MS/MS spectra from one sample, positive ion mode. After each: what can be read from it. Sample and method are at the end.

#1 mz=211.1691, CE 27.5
55.0550 246 [C4H7+]
57.0344 140 [C3H5O+]
59.0499 159 [C3H7O+]
67.0550 203 [C5H7+]
69.0707 327 [C5H9+]
71.0499 786 [C4H7O+]
72.0814 155
79.0548 174 [C6H7+]
81.0705 560 [C6H9+]
83.0497 95 [C5H7O+]
83.0861 166 [C6H11+]
91.0547 124 [C7H7+]
93.0704 520 [C7H9+]
95.0860 686 [C7H11+]
97.0652 325 [C6H9O+]
99.0443 224 [C5H7O2+]
99.0808 105 [C6H11O+]
105.0703 227 [C8H9+]
107.0858 556 [C8H11+]
109.1016 284 [C8H13+]
111.0807 100 [C7H11O+]
115.0756 253 [C6H11O2+ (loss of C7H12)]
119.0857 440
121.1014 238 [C9H13+ (loss of C4H10O2)]
123.0806 109 [C8H11O+ (loss of C5H12O)]
123.1170 743 [C9H15+ (loss of C4H8O2)]
133.1011 480 [C10H13+ (loss of C3H10O2)]
135.1168 999 [C10H15+ (loss of C3H8O2)]
137.0962 144 [C9H13O+ (loss of C4H10O)]
141.1276 99 [C9H17O+ (loss of C4H6O)]
153.1274 253 [C10H17O+ (loss of C3H6O)]
155.1067 116 [C9H15O2+ (loss of C4H8)]
167.0702 102
175.1481 731 [C13H19+ (loss of 2 H2O)]
193.1588 239 [C13H21O+ (loss of H2O)]
211.1690 553 [precursor]
C13H23O2+; most likely C13H22O2 as [M+H]+. No structure assigned. Confidence 0.97.

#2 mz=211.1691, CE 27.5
55.0551 58 [C4H7+]
67.0550 88 [C5H7+]
69.0705 94 [C5H9+]
71.0498 55 [C4H7O+]
79.0549 71 [C6H7+]
81.0342 55 [C5H5O+]
81.0705 225 [C6H9+]
83.0497 34
83.0861 38
84.0813 42
91.0547 99 [C7H7+]
93.0704 145 [C7H9+]
95.0496 56 [C6H7O+]
95.0859 274 [C7H11+]
97.0653 45 [C6H9O+]
99.0809 74 [C6H11O+]
105.0702 224 [C8H9+]
107.0857 195 [C8H11+]
109.1014 113 [C8H13+]
113.0963 69 [C7H13O+ (loss of C6H10O)]
119.0857 695
121.1013 42 [C9H13+ (loss of C4H10O2)]
123.0443 38
123.1171 80 [C9H15+ (loss of C4H8O2)]
133.1011 999 [C10H13+ (loss of C3H10O2)]
135.1168 329 [C10H15+ (loss of C3H8O2)]
137.0597 41
137.0960 43 [C9H13O+ (loss of C4H10O)]
147.1164 58 [C11H15+ (loss of C2H8O2)]
153.0700 34
155.0853 55
167.0703 223
168.0932 49
175.1481 716 [C13H19+ (loss of 2 H2O)]
183.1167 60
193.1585 55 [C13H21O+ (loss of H2O)]
C13H23O2+; most likely C13H22O2 as [M+H]+. No structure assigned. Confidence 0.91.

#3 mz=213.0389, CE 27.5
53.0394 112 [C4H5+]
55.0187 105 [C3H3O+]
55.0550 247
57.0342 37
57.0707 40
67.0549 49 [C5H7+]
68.9978 106 [C3HO2+]
69.0342 166 [C4H5O+]
70.0659 41
71.0499 79
79.0548 37
81.0341 414 [C5H5O+]
83.0498 59 [C5H7O+]
83.0861 114
85.0290 152 [C4H5O2+]
85.0653 36
87.0081 111 [C3H3O3+]
95.0496 99 [C6H7O+]
97.0288 175 [C5H5O2+]
99.0445 110 [C5H7O2+]
100.1124 523
109.0286 370 [C6H5O2+]
110.0364 151 [C6H6O2+•]
123.0441 69 [C7H7O2+ (loss of C2H2O4)]
125.0232 58 [C6H5O3+ (loss of C3H4O3)]
126.0913 36
127.0390 999 [C6H7O3+ (loss of C3H2O3)]
141.1147 371
151.0391 68 [C8H7O3+ (loss of CH2O3)]
153.0182 59 [C7H5O4+ (loss of C2H4O2)]
154.1226 126
155.1125 61
182.1539 263
199.1804 226
210.1487 38
213.0392 248 [precursor]
The ion is C9H9O6+. Confidence 0.99.

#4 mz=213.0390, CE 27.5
53.0394 139 [C4H5+]
55.0187 62 [C3H3O+]
67.0550 50 [C5H7+]
68.9979 86 [C3HO2+]
69.0342 145 [C4H5O+]
70.0657 38
71.0498 98
72.0813 53
79.0547 43 [C6H7+]
81.0341 519 [C5H5O+]
82.0417 32
83.0131 33
85.0290 159 [C4H5O2+]
86.0969 70
87.0082 117 [C3H3O3+]
95.0495 141 [C6H7O+]
97.0288 128 [C5H5O2+]
99.0445 119 [C5H7O2+]
109.0286 471 [C6H5O2+]
110.0365 250 [C6H6O2+•]
123.0442 111 [C7H7O2+ (loss of C2H2O4)]
125.0233 85 [C6H5O3+ (loss of C3H4O3)]
127.0390 999 [C6H7O3+ (loss of C3H2O3)]
151.0389 115 [C8H7O3+ (loss of CH2O3)]
153.0182 61 [C7H5O4+ (loss of C2H4O2)]
195.1014 35
213.0390 343 [precursor]
The ion is C9H9O6+. Confidence 0.99.

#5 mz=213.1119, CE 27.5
55.0187 47 [C3H3O+]
55.0551 146 [C4H7+]
67.0549 52 [C5H7+]
69.0342 104 [C4H5O+]
69.0706 139 [C5H9+]
70.0658 153
71.0498 49 [C4H7O+]
72.0815 99
79.0549 80 [C6H7+]
81.0341 76 [C5H5O+]
81.0706 64 [C6H9+]
86.0969 120
91.0547 97 [C7H7+]
93.0703 99 [C7H9+]
95.0859 47 [C7H11+]
97.0652 70 [C6H9O+]
105.0704 38
107.0858 99 [C8H11+]
109.0287 53 [C6H5O2+]
111.0444 59 [C6H7O2+]
113.0600 40 [C6H9O2+]
117.0701 45 [C9H9+ (loss of C2H8O4)]
125.0235 422 [C6H5O3+ (loss of C5H12O)]
125.0596 39
127.0391 112 [C6H7O3+ (loss of C5H10O)]
135.0803 49 [C9H11O+ (loss of C2H6O3)]
140.0468 168 [C7H8O3+•]
141.0545 142 [C7H9O3+ (loss of C4H8O)]
143.0858 60
149.0962 41 [C10H13O+ (loss of CH2O2 + H2O)]
153.0545 97 [C8H9O3+ (loss of C3H8O)]
153.0910 85 [C9H13O2+ (loss of C2H4O2)]
157.1011 74
167.0705 39
171.1169 39
195.1015 999 [C11H15O3+ (loss of H2O)]
Level 4: C11H16O4 | [M+H]+.

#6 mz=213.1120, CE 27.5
55.0551 96 [C4H7+]
69.0343 89 [C4H5O+]
69.0706 101 [C5H9+]
79.0549 37
91.0549 37
93.0704 54 [C7H9+]
97.0650 33
107.0858 47 [C8H11+]
111.0444 48 [C6H7O2+]
125.0235 456 [C6H5O3+ (loss of C5H12O)]
140.0467 151 [C7H8O3+•]
141.0546 140 [C7H9O3+ (loss of C4H8O)]
153.0547 88 [C8H9O3+ (loss of C3H8O)]
153.0910 88 [C9H13O2+ (loss of C2H4O2)]
195.1015 999 [C11H15O3+ (loss of H2O)]
C11H17O4+; most likely C11H16O4 as [M+H]+. No structure assigned. Class: Pyrans. Confidence 0.95.
Candidates for C11H16O4 [M+H]+, with the chance of each: COc1cc(C(C)CC(C)O)oc(=O)c1 (in silico) 0.09 | 6-(3-hydroxybutyl)-4-methoxy-5-methylpyran-2-one, COc1cc(=O)oc(CCC(C)O)c1C 0.04 | CCC(O)C(C)c1cc(OC)cc(=O)o1 (in silico) 0.03 | other 0.84

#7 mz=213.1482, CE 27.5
55.0187 211 [C3H3O+]
55.0551 745 [C4H7+]
67.0550 255 [C5H7+]
69.0342 95 [C4H5O+]
69.0706 165 [C5H9+]
70.0657 53
71.0499 703 [C4H7O+]
79.0549 190 [C6H7+]
81.0340 81 [C5H5O+]
81.0705 263 [C6H9+]
83.0496 75 [C5H7O+]
83.0861 487 [C6H11+]
85.0652 77 [C5H9O+]
87.0446 98 [C4H7O2+]
88.0760 55
91.0548 87 [C7H7+]
93.0704 221 [C7H9+]
95.0494 59 [C6H7O+]
95.0859 116 [C7H11+]
97.0652 908 [C6H9O+]
97.1016 642 [C7H13+]
107.0858 206 [C8H11+]
109.1014 168 [C8H13+]
111.0805 50 [C7H11O+]
125.0962 373 [C8H13O+ (loss of C4H8O2)]
129.0699 53 [C10H9+ (loss of C2H12O3)]
131.0853 55 [C10H11+ (loss of C2H10O3)]
135.1167 68 [C10H15+ (loss of C2H6O3)]
157.1011 62
167.0853 172
177.1272 80 [C12H17O+ (loss of 2 H2O)]
185.0962 66
189.1116 84
195.1378 402 [C12H19O2+ (loss of H2O)]
198.0674 56
213.1482 999 [precursor]
The ion is C12H21O3+. Confidence 1.00.

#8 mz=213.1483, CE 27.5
55.0550 307 [C4H7+]
57.0342 152 [C3H5O+]
67.0550 927 [C5H7+]
69.0706 291 [C5H9+]
71.0497 157 [C4H7O+]
79.0549 480 [C6H7+]
81.0704 999 [C6H9+]
83.0496 121 [C5H7O+]
83.0860 243 [C6H11+]
88.0763 132
91.0547 330 [C7H7+]
93.0703 695 [C7H9+]
95.0858 287 [C7H11+]
97.0649 144 [C6H9O+]
105.0701 233 [C8H9+]
107.0858 375 [C8H11+]
117.0703 264 [C9H9+ (loss of C3H12O3)]
119.0857 114 [C9H11+ (loss of C3H10O3)]
121.1008 196 [C9H13+ (loss of C3H8O3)]
128.0621 128
129.0697 187 [C10H9+ (loss of C2H12O3)]
131.0855 213 [C10H11+ (loss of C2H10O3)]
135.1169 139 [C10H15+ (loss of C2H6O3)]
142.0776 140
143.0858 272 [C11H11+ (loss of CH10O3)]
145.1012 164 [C11H13+ (loss of CH8O3)]
149.1324 477 [C11H17+ (loss of CH2O2 + H2O)]
156.0929 114
157.1009 316
159.1163 296 [C12H15+ (loss of 3 H2O)]
165.0702 168
171.0797 137
171.1164 374
180.0931 245
185.1321 196
195.1164 441
The ion is C12H21O3+. Confidence 1.00.
Candidates for C12H22O4 [M+H-H2O]+, with the chance of each: Dodecanedioic acid, O=C(O)CCCCCCCCCCC(=O)O 0.13 | other 0.87

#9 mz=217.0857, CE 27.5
55.0550 290 [C4H7+]
83.0497 485 [C5H7O+]
87.0445 57 [C4H7O2+]
89.0238 54 [C3H5O3+]
89.0601 87
91.0547 114 [C7H7+]
101.0601 170 [C5H9O2+]
111.0443 594 [C6H7O2+]
113.0600 74 [C6H9O2+]
115.0544 57 [C9H7+]
116.0623 67
127.0754 78
128.0621 189 [C10H8+•]
129.0549 184 [C6H9O3+ (loss of C7H4)]
129.0698 279 [C10H9+ (loss of C3H4O3)]
131.0491 60 [C9H7O+ (loss of C4H6O2)]
131.0854 77 [C10H11+ (loss of C3H2O3)]
144.0569 182 [C10H8O+•]
145.0647 69 [C10H9O+ (loss of C3H4O2)]
146.0727 82
155.0701 770
156.0568 72
157.0646 183 [C11H9O+ (loss of C2H4O2)]
159.0803 415 [C11H11O+ (loss of C2H2O2)]
161.0960 263 [C11H13O+ (loss of C2O2)]
171.0801 57 [C12H11O+ (loss of CH2O2)]
172.0518 663 [C11H8O2+•]
173.0808 423
174.0674 79
185.0593 64 [C12H9O2+ (loss of CH4O)]
187.0752 999 [C12H11O2+ (loss of CH2O)]
189.0907 91 [C12H13O2+ (loss of CO)]
199.0754 164 [C13H11O2+ (loss of H2O)]
199.0961 46
199.1151 54
217.0858 237 [precursor]
The ion is C13H13O3+. Confidence 1.00.

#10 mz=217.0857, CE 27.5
55.0550 290 [C4H7+]
83.0497 485 [C5H7O+]
87.0445 57 [C4H7O2+]
89.0238 54 [C3H5O3+]
89.0601 87
91.0547 114 [C7H7+]
101.0601 170 [C5H9O2+]
111.0443 594 [C6H7O2+]
113.0600 74 [C6H9O2+]
115.0544 57 [C9H7+]
116.0623 67
127.0754 78
128.0621 189 [C10H8+•]
129.0549 184 [C6H9O3+ (loss of C7H4)]
129.0698 279 [C10H9+ (loss of C3H4O3)]
131.0491 60 [C9H7O+ (loss of C4H6O2)]
131.0854 77 [C10H11+ (loss of C3H2O3)]
144.0569 182 [C10H8O+•]
145.0647 69 [C10H9O+ (loss of C3H4O2)]
146.0727 82
155.0701 770
156.0568 72
157.0646 183 [C11H9O+ (loss of C2H4O2)]
159.0803 415 [C11H11O+ (loss of C2H2O2)]
161.0960 263 [C11H13O+ (loss of C2O2)]
171.0801 57 [C12H11O+ (loss of CH2O2)]
172.0518 663 [C11H8O2+•]
173.0808 423
174.0674 79
185.0593 64 [C12H9O2+ (loss of CH4O)]
187.0752 999 [C12H11O2+ (loss of CH2O)]
189.0907 91 [C12H13O2+ (loss of CO)]
199.0754 164 [C13H11O2+ (loss of H2O)]
199.0961 46
199.1151 54
217.0858 237 [precursor]
The ion is C13H13O3+. Confidence 1.00.

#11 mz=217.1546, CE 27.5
55.0550 301 [C4H7+]
56.9656 39
70.0658 34
72.0815 999 [C4H10N+]
83.0497 334 [C5H7O+]
84.0813 31
87.0446 40 [C4H7O2+]
89.0239 33
89.0602 58 [C4H9O2+]
101.0601 132 [C5H9O2+]
111.0443 408 [C6H7O2+]
113.0600 49 [C6H9O2+]
118.0864 31
127.0754 61 [C7H11O2+ (loss of C3H10N2O)]
129.0547 154 [C6H9O3+ (loss of C4H12N2)]
155.0701 567
173.0809 337
199.0964 37
199.1157 33
217.1547 45 [precursor]
C10H21N2O3+; most likely C10H20N2O3 as [M+H]+. No structure assigned. Class: Carboxylic acids and derivatives. Confidence 0.97.

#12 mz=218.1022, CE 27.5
55.0549 47 [C4H7+]
69.0705 108 [C5H9+]
70.0658 52 [C4H8N+]
74.0242 52 [C2H4NO2+]
83.0497 68 [C5H7O+]
84.0530 45
84.0812 43 [C5H10N+]
86.0969 922 [C5H12N+]
87.0082 103 [C3H3O3+]
104.0346 246 [C3H6NO3+]
111.0444 71 [C6H7O2+]
112.0394 226 [C5H6NO2+]
112.0476 86
112.0758 57 [C6H10NO+]
116.0344 317 [C4H6NO3+]
120.0807 39
130.0861 39
154.0863 70 [C8H12NO2+ (loss of CH2O2 + H2O)]
156.0736 138
172.0967 999 [C8H14NO3+ (loss of CH2O2)]
174.0837 75
203.1435 58
C9H16NO5+; most likely C9H15NO5 as [M+H]+. No structure assigned. Class: Carboxylic acids and derivatives. Confidence 0.96.
Candidates for C9H15NO5 [M+H]+, with the chance of each: 2-[(2-carboxyacetyl)amino]-4-methylpentanoic acid, CC(C)CC(NC(=O)CC(=O)O)C(=O)O (in silico) 0.20 | other 0.80

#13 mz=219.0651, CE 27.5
91.0547 51 [C7H7+]
103.0546 53
105.0701 31
115.0544 72 [C9H7+]
117.0702 189 [C9H9+]
119.0859 33
121.1012 33
131.0492 155
133.1012 31
145.0648 999 [C10H9O+ (loss of C2H2O3)]
155.0603 102
159.0440 65
173.0597 981 [C11H9O2+ (loss of CH2O2)]
201.0545 34 [C12H9O3+ (loss of H2O)]
203.1431 146
219.0656 145 [precursor]
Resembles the [M+H-H2O]+ spectrum of Benzylsuccinic acid (O=C(O)CC(Cc1ccccc1)C(=O)O, m/z 191.0703); the precursor differs by +CO. Ion formula C12H11O4+. The link is tentative. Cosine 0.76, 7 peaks.

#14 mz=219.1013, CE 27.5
88.0763 36
91.0547 111 [C7H7+]
103.0544 33
115.0544 100 [C9H7+]
116.0624 41
128.0622 114 [C10H8+•]
129.0699 447 [C10H9+ (loss of C3H6O3)]
131.0492 90 [C9H7O+ (loss of C4H8O2)]
131.0855 379 [C10H11+ (loss of C3H4O3)]
137.0594 42 [C8H9O2+ (loss of C5H6O)]
141.0697 357 [C11H9+ (loss of C2H6O3)]
144.0568 70
145.0646 83 [C10H9O+ (loss of C3H6O2)]
146.0724 58
157.0648 233 [C11H9O+ (loss of C2H6O2)]
158.0726 247 [C11H10O+•]
159.0443 39
159.0804 259 [C11H11O+ (loss of C2H4O2)]
160.0520 56
161.0960 36
169.0645 162 [C12H9O+ (loss of CH6O2)]
170.0726 83
173.0597 48 [C11H9O2+ (loss of C2H6O)]
174.0675 857 [C11H10O2+•]
175.0751 116 [C11H11O2+ (loss of C2H4O)]
186.0674 205 [C12H10O2+•]
188.0831 42
189.0909 999 [C12H13O2+ (loss of CH2O)]
191.1063 70 [C12H15O2+ (loss of CO)]
201.0909 400 [C13H13O2+ (loss of H2O)]
219.1014 916 [precursor]
The ion is C13H15O3+. Confidence 1.00.

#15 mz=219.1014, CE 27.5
91.0547 118 [C7H7+]
105.0699 46 [C8H9+]
115.0544 108 [C9H7+]
116.0624 35
117.0701 37
119.0858 38
121.1014 44 [C9H13+ (loss of C4H2O3)]
128.0620 84
129.0699 395 [C10H9+ (loss of C3H6O3)]
130.0785 37
131.0493 101 [C9H7O+ (loss of C4H8O2)]
131.0855 398 [C10H11+ (loss of C3H4O3)]
133.1008 38
137.0593 35
141.0697 370 [C11H9+ (loss of C2H6O3)]
144.0572 65
145.0647 90 [C10H9O+ (loss of C3H6O2)]
146.0729 53
157.0648 228 [C11H9O+ (loss of C2H6O2)]
158.0726 237 [C11H10O+•]
159.0445 43 [C10H7O2+ (loss of C3H8O)]
159.0804 293 [C11H11O+ (loss of C2H4O2)]
160.0519 54
161.0961 48 [C11H13O+ (loss of C2H2O2)]
169.0645 153 [C12H9O+ (loss of CH6O2)]
170.0727 78
173.0598 59 [C11H9O2+ (loss of C2H6O)]
174.0674 800 [C11H10O2+•]
175.0750 119 [C11H11O2+ (loss of C2H4O)]
186.0674 181 [C12H10O2+•]
188.0838 42
189.0909 999 [C12H13O2+ (loss of CH2O)]
191.1066 82 [C12H15O2+ (loss of CO)]
201.0908 367 [C13H13O2+ (loss of H2O)]
203.1428 151
219.1014 899 [precursor]
The ion is C13H15O3+. Confidence 1.00.

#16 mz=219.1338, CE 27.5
69.0706 74 [C5H9+]
72.0815 134 [C4H10N+]
74.0607 148 [C3H8NO+]
84.0449 52 [C4H6NO+]
86.0970 999 [C5H12N+]
90.0919 38
203.1430 75
219.1358 34 [precursor]
C9H19N2O4+; most likely C9H18N2O4 as [M+H]+. No structure assigned. Class: Carboxylic acids and derivatives. Confidence 0.96.
Candidates for C9H18N2O4 [M+H]+, with the chance of each: isoleucylserine, CCC(C)C(N)C(=O)NC(CO)C(=O)O 0.26 | Leu-Ser, CC(C)CC(N)C(=O)NC(CO)C(=O)O 0.06 | other 0.68

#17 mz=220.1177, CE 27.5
57.0708 80 [C4H9+]
59.0499 63 [C3H7O+]
67.0550 76 [C5H7+]
69.0706 74 [C5H9+]
70.0295 112 [C3H4NO+]
72.0451 186 [C3H6NO+]
73.0291 59 [C3H5O2+]
85.0654 132 [C5H9O+]
90.0555 999 [C3H8NO2+]
95.0496 77 [C6H7O+]
98.0241 179 [C4H4NO2+]
103.0757 89 [C5H11O2+ from *C(O)C(C)(C)CO]
113.0601 35 [C6H9O2+]
116.0344 152 [C4H6NO3+ from *C(=O)NCCC(=O)O]
124.0759 178 [C7H10NO+ (loss of C2H8O4)]
130.0650 32
142.0865 84 [C7H12NO2+ (loss of C2H6O3)]
146.0598 121
158.0600 53
175.0867 39
184.0968 197 [C9H14NO3+ (loss of 2 H2O)]
202.1072 242 [C9H16NO4+ (loss of H2O)]
204.0652 32
220.1177 262 [precursor]
Level 2: pantothenic acid | C9H17NO5 | [M+H]+ | CC(C)(CO)C(O)C(=O)NCCC(=O)O. (Organic oxygen compounds / Organooxygen compounds).

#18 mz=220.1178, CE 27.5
57.0707 58 [C4H9+]
59.0500 47 [C3H7O+]
67.0549 41 [C5H7+]
69.0707 47 [C5H9+]
70.0294 50 [C3H4NO+]
72.0451 126 [C3H6NO+]
73.0292 36 [C3H5O2+]
85.0653 94 [C5H9O+]
90.0555 999 [C3H8NO2+]
95.0495 66 [C6H7O+]
98.0241 133 [C4H4NO2+]
103.0757 83 [C5H11O2+ from *C(O)C(C)(C)CO]
113.0598 31 [C6H9O2+]
116.0344 167 [C4H6NO3+ from *C(=O)NCCC(=O)O]
124.0758 158 [C7H10NO+ (loss of C2H8O4)]
142.0862 90 [C7H12NO2+ (loss of C2H6O3)]
158.1175 46
184.0968 229 [C9H14NO3+ (loss of 2 H2O)]
202.1073 305 [C9H16NO4+ (loss of H2O)]
220.1178 305 [precursor]
C9H17NO5, seen as [M+H]+. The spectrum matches pantothenic acid, C(O)(C(=O)NCCC(=O)O)C(C)(C)CO (MSI level 2). Regioisomers cannot be ruled out by MS2. (Organic oxygen compounds > Organooxygen compounds).

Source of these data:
Organism listed for the study: Passiflora edulis
Acquired on: Q Exactive
Study: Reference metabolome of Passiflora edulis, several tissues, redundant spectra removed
